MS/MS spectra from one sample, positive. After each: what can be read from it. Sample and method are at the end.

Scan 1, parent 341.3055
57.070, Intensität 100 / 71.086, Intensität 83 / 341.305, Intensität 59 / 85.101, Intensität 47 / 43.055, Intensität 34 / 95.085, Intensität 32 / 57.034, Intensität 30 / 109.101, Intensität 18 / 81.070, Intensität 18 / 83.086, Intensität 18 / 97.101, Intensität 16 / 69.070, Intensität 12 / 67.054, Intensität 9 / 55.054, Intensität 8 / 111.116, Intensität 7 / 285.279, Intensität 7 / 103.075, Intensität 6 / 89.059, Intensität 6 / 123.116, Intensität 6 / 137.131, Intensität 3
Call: Fragments: 71.086 C5H11+, 57.070 C4H9+. The ion is C21H41O3+. Likely class: Glycerolipids. (p = 1.00).

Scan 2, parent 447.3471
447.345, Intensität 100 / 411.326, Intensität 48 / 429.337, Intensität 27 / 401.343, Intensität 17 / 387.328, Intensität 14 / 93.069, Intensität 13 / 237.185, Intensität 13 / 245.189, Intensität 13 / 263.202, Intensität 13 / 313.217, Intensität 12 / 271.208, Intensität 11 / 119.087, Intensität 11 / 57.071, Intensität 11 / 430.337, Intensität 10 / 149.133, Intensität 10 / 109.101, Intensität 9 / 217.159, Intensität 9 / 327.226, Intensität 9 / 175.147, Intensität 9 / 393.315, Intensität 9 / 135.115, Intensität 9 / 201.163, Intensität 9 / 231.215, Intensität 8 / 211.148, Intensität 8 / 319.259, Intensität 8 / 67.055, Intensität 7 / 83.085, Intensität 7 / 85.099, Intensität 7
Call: Fragment formulas: 429.337 C28H45O3+, 411.326 C28H43O2+, 93.069 C7H9+. The ion is C28H47O4+. (p = 0.99).
Candidates for C28H46O4 [M+H]+, with the chance of each: C=C(CCC(C)C1CCC2C3CC(=O)C4(O)CC(O)CC(O)C4(C)C3CCC12C)C(C)C 19%; CC(CCC1(C(C)C)CO1)C1CCC2C3CC(O)C4(O)CC(=O)CCC4(C)C3CCC12C 7%; 3,5,9-Trihydroxyergost-7-en-6-one, CC(C)C(C)CCC(C)C1CCC2C3=CC(=O)C4(O)CC(O)CCC4(C)C3(O)CCC21C 6%; not listed 68%

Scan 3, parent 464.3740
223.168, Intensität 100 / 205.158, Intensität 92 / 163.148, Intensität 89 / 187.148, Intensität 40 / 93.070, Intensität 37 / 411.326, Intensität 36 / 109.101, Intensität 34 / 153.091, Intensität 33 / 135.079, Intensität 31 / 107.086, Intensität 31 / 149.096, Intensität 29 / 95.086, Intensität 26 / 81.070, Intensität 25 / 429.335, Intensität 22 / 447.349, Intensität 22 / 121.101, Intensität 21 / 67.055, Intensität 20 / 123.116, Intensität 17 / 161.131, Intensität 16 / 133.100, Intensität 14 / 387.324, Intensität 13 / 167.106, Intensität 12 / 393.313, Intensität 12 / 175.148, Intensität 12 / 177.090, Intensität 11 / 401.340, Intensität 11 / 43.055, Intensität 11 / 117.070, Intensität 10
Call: Fragment formulas: 411.326 C28H43O2+, 223.168 C14H23O2+, 205.158 C14H21O+, 187.148 C14H19+, 163.148 C12H19+, 93.070 C7H9+. Tentative composition C28H50NO4+. (p = 0.89).

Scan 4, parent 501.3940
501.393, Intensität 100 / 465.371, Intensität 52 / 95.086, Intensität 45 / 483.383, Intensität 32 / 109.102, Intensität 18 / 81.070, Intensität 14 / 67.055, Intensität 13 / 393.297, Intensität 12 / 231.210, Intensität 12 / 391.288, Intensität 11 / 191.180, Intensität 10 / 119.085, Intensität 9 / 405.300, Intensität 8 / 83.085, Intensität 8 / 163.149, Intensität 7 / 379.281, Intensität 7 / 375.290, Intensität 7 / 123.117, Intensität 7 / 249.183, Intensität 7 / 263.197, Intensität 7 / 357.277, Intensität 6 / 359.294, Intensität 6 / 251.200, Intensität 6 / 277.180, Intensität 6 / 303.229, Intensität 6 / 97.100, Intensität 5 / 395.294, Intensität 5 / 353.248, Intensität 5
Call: Main product ions: 483.383 C32H51O3+, 465.371 C32H49O2+, 95.086 C7H11+. The ion is C32H53O4+. (p = 0.97).

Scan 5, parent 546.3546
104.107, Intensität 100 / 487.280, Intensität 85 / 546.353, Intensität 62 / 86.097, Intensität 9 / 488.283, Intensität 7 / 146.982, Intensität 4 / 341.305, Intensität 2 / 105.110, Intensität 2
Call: Neutral losses: C3H9N (trimethylamine) to 487.280. Marker ions: 104.107 choline. LPC 18:0, C26H54NO7P, [M+Na]+ (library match).

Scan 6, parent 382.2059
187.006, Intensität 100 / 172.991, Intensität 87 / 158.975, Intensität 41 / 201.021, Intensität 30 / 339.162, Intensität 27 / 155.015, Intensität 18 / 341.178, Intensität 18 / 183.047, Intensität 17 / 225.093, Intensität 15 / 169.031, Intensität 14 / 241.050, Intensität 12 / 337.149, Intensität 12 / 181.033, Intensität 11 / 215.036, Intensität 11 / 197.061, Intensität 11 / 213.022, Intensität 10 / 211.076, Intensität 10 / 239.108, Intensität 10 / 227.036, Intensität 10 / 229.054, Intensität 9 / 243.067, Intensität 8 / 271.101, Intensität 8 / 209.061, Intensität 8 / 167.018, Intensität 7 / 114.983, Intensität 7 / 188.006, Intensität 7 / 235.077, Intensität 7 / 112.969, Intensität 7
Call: Not annotated.

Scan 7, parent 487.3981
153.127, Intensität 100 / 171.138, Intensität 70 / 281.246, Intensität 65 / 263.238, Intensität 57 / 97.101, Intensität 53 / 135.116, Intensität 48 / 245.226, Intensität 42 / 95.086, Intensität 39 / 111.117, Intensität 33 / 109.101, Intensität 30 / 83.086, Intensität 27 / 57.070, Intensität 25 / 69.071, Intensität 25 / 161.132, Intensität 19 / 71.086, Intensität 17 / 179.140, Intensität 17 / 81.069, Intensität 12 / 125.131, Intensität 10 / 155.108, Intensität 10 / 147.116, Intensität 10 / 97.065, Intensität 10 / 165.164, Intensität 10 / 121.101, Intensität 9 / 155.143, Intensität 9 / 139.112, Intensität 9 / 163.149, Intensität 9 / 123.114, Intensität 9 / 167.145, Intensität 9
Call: Fragments: 263.238 C18H31O+, 171.138 C10H19O2+, 153.127 C10H17O+, 97.101 C7H13+. Ion C28H55O6+, likely [M+H]+ of C28H54O6; structure open. (p = 0.97).
Candidates for C28H54O6 [M+H]+, with the chance of each: CCCCCCCCC(O)C(CCCCCCCC(=O)O)OC(=O)CC(C)CCCC(C)(C)O 14%; CCCCCCCCC(OC(=O)CC(C)CCCC(C)(C)O)C(O)CCCCCCCC(=O)O 8%; not listed 78%

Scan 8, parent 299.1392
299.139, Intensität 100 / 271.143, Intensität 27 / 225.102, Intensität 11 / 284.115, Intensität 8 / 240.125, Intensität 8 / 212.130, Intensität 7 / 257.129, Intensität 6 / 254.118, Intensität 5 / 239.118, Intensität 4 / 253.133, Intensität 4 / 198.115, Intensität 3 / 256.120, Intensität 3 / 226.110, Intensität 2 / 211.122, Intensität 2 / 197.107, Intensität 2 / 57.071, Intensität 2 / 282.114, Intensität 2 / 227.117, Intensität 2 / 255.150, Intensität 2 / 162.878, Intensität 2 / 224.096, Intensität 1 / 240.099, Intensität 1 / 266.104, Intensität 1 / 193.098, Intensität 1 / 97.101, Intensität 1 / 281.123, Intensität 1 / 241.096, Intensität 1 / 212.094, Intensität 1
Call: Main product ions: 271.143 C16H19N2O2+, 257.129 C15H17N2O2+, 225.102 C14H13N2O+. The ion is best explained as C17H19N2O3+.

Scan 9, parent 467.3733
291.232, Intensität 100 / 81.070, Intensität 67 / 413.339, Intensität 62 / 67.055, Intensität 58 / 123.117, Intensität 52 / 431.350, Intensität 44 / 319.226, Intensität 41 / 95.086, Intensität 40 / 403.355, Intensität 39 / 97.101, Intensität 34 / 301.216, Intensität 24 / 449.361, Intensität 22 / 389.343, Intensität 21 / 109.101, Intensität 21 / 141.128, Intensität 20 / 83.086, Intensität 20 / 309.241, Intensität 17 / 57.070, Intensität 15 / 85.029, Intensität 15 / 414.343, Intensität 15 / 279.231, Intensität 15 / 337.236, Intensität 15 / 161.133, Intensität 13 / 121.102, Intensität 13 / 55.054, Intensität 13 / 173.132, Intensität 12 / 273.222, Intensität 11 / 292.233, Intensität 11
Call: Peaks explained: 291.232 C19H31O2+, 123.117 C9H15+, 97.101 C7H13+, 95.086 C7H11+, 81.070 C6H9+, 67.055 C5H7+. The ion is C28H51O5+. (p = 0.97).

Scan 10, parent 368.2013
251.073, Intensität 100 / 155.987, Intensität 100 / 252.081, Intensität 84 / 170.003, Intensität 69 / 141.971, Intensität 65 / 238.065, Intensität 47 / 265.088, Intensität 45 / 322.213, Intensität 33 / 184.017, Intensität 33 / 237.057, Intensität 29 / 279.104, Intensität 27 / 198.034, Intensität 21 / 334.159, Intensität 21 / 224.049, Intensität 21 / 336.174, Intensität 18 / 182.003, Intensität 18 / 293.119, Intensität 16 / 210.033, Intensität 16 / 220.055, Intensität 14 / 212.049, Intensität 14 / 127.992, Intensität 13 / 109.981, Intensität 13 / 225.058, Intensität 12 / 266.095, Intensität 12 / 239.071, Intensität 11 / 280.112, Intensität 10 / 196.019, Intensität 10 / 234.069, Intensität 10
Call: No confident match or formula.

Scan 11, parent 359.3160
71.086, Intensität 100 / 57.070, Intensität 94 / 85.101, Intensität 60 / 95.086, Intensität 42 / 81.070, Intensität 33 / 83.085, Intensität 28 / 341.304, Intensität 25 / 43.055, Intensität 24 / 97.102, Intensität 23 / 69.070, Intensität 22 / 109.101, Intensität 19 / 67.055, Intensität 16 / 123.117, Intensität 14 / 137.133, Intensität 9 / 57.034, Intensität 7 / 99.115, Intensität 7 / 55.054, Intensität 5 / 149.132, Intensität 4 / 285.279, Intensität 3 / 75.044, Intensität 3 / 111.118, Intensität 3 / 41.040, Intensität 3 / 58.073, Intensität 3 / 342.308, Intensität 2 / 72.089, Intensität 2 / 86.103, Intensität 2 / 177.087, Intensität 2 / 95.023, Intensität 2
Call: Fragments: 85.101 C6H13+, 71.086 C5H11+, 57.070 C4H9+. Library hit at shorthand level: MG 18:0 | C21H42O4 | [M+H]+.

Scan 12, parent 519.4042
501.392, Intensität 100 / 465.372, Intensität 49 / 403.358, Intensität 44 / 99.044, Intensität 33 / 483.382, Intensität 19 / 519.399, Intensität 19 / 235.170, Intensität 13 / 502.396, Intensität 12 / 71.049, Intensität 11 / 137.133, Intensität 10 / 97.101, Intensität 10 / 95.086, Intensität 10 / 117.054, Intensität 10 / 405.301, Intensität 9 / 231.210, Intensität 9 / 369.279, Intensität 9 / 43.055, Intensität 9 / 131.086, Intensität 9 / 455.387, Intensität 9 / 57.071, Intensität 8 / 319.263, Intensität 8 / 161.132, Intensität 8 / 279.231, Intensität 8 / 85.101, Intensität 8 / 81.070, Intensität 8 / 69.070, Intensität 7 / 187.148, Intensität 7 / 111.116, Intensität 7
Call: Main product ions: 501.392 C32H53O4+, 465.372 C32H49O2+, 403.358 C27H47O2+. The ion is C32H55O5+. (p = 0.96).

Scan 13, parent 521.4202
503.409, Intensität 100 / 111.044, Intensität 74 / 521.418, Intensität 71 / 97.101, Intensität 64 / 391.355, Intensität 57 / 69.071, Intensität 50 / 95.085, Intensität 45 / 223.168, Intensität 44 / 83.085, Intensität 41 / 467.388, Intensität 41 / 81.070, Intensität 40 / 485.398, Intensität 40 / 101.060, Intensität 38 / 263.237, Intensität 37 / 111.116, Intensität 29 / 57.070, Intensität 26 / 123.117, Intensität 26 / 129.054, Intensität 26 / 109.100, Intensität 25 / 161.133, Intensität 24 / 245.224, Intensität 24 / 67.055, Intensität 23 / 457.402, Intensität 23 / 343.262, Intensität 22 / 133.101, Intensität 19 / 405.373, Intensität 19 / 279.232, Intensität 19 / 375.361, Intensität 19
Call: Assigned ions: 503.409 C32H55O4+, 223.168 C14H23O2+, 111.044 C6H7O2+, 97.101 C7H13+, 95.085 C7H11+, 69.071 C5H9+. The ion is best explained as C32H57O5+.

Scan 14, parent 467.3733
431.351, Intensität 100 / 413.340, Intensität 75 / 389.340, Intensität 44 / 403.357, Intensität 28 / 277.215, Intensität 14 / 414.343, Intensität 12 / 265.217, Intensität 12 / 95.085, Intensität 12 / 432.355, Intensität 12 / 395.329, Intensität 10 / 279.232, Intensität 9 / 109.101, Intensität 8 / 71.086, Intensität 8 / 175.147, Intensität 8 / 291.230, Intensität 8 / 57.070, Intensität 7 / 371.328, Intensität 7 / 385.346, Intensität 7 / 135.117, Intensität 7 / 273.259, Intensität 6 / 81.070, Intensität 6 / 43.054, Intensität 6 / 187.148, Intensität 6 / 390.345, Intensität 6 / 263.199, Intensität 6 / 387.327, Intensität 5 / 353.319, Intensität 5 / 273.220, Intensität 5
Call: Fragments: 431.351 C28H47O3+, 413.340 C28H45O2+, 403.357 C27H47O2+, 389.340 C26H45O2+. The ion is C28H51O5+. (p = 0.99).

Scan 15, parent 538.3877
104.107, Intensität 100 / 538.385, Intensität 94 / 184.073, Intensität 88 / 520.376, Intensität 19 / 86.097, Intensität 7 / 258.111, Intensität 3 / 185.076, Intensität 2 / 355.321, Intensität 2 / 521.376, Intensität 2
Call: Peaks explained: 520.376 C27H55NO6P+, 184.073 C5H15NO4P+, 104.107 C5H14NO+. [M+H]+ of LPC 19:0, C27H56NO7P (rule-based lipid annotation).

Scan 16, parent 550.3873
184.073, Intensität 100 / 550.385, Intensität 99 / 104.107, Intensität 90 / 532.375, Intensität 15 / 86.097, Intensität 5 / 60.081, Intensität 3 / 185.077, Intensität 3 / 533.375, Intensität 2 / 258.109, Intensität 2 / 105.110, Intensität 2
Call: Lipid: LPC 20:1 (C28H56NO7P, [M+H]+).

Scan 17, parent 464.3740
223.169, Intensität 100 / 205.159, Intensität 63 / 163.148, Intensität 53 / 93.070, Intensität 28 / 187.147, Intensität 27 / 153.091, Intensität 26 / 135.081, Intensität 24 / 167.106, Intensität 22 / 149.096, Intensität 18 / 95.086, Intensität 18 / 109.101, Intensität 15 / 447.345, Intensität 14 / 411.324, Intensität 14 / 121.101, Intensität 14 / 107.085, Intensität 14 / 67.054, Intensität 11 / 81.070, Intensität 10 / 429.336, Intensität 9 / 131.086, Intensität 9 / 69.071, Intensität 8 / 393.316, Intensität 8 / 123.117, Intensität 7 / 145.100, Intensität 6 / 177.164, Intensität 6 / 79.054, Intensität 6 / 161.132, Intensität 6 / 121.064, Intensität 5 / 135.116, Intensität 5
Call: Fragment formulas: 223.169 C14H23O2+, 205.159 C14H21O+, 163.148 C12H19+, 93.070 C7H9+. Tentative composition C28H50NO4+. (p = 0.89).

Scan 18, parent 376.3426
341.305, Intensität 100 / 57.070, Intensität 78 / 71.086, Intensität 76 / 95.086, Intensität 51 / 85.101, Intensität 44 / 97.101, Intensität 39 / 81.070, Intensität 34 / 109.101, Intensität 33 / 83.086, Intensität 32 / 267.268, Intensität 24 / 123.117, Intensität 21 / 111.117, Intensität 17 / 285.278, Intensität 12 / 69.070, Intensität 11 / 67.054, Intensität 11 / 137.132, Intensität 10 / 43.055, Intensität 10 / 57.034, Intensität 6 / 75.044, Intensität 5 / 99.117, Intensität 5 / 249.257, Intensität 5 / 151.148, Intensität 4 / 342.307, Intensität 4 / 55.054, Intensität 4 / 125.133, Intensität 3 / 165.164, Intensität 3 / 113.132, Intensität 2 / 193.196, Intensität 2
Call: Peaks explained: 341.305 C21H41O3+, 97.101 C7H13+, 95.086 C7H11+, 85.101 C6H13+, 81.070 C6H9+, 71.086 C5H11+. [M+NH4]+ of MG 18:0, C21H42O4; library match, given at the level the spectrum supports.

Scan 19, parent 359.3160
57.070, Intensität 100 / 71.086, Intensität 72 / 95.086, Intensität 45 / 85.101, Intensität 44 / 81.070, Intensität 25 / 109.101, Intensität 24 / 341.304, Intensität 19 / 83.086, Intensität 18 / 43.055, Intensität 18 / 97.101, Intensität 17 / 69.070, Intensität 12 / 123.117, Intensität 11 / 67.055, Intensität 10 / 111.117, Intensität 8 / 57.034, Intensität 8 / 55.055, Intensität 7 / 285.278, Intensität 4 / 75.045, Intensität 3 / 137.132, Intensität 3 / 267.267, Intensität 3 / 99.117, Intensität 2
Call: Fragment formulas: 109.101 C8H13+, 95.086 C7H11+, 85.101 C6H13+, 81.070 C6H9+, 71.086 C5H11+, 57.070 C4H9+. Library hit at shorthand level: MG 18:0 | C21H42O4 | [M+H]+.

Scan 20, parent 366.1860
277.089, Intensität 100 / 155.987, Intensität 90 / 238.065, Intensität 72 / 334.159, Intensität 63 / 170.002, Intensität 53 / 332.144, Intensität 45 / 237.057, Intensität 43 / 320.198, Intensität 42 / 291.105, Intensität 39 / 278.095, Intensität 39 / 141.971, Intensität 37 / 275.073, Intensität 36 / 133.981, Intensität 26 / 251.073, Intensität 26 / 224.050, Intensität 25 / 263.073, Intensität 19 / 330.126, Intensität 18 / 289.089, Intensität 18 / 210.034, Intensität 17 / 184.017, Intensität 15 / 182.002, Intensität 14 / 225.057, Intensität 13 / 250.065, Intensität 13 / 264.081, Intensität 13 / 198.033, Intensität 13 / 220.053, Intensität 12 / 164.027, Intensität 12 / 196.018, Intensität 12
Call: No confident match or formula.

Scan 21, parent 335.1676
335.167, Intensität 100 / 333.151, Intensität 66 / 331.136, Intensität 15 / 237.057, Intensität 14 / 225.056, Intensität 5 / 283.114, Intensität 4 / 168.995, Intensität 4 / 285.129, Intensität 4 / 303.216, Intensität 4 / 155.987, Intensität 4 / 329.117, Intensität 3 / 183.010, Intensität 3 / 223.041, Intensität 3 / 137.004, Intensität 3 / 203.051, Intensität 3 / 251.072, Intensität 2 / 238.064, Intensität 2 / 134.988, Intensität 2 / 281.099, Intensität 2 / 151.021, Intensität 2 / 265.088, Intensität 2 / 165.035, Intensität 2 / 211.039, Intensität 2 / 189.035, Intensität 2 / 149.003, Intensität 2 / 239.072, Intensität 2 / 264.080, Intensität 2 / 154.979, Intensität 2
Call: No confident match or formula.

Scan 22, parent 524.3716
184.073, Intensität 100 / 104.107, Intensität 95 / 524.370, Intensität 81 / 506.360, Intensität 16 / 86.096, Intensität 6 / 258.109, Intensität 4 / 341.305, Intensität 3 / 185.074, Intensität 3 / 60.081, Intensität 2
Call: Main product ions: 184.073 C5H15NO4P+, 104.107 C5H14NO+. Fragments are those of a lysophosphatidylcholine. Mass fits LPC 18:0, C26H54NO7P, as [M+H]+.

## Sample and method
Species: Homo sapiens
Instrument: 6545 Q-TOF LC/MS
This injection: dose: 05 uL injection
Dataset: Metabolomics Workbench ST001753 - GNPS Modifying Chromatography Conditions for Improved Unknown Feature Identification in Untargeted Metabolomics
